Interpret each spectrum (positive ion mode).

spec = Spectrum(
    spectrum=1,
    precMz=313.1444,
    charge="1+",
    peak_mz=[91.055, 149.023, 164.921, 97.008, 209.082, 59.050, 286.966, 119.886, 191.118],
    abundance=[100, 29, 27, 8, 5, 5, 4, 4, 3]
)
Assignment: [M+H]+ of C19H20O4: Benzyl butyl phthalate, CCCCOC(=O)c1ccccc1C(=O)OCc1ccccc1, or an isomer much like it. Likely class: Benzene and substituted derivatives. (p = 0.91). tR 33.3 min. Collision energy 27.5.
Possible structures for C19H20O4 [M+H]+ (probability): 0.91 Benzyl butyl phthalate, CCCCOC(=O)c1ccccc1C(=O)OCc1ccccc1; 0.09 none of these

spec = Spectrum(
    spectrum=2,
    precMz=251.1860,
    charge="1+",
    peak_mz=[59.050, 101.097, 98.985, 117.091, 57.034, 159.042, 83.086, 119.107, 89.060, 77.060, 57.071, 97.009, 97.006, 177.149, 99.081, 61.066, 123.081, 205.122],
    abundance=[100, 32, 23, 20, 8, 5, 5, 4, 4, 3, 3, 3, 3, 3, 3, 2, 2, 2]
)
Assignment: Ion C12H27O5+, likely [M+H]+ of C12H26O5; structure open. Likely class: Organooxygen compounds. (p = 0.96). tR 33.5 min. Collision energy 27.5.
Possible structures for C12H26O5 [M+H]+ (probability): 0.31 Tetrapropylene glycol, CC(O)COC(C)COC(C)COC(C)CO; 0.06 1-[2-[2-(2-hydroxypropoxy)propoxy]propoxy]propan-2-ol, CC(O)COCC(C)OCC(C)OCC(C)O; 0.05 3-[3-[3-(3-hydroxypropoxy)propoxy]propoxy]propan-1-ol, OCCCOCCCOCCCOCCCO; 0.03 CC(O)COC(C)COCC(C)OCC(C)O; 0.55 none of these

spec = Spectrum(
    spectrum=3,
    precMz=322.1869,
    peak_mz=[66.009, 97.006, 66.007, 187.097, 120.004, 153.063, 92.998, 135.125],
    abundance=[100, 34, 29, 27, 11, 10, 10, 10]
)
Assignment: Unassigned. tR 33.5 min. Collision energy 27.5.

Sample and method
Sample origin: Homo sapiens
Acquired on: Thermo Q Exactive Orbitrap
Run details: extract: hexane phase; strain: TERT-hWA; treatment: adipogenic differentiation cocktail; time: day 12; material: Adipocyte spheroids; method: hexane phase; reversed phase C18; positive mode
Title: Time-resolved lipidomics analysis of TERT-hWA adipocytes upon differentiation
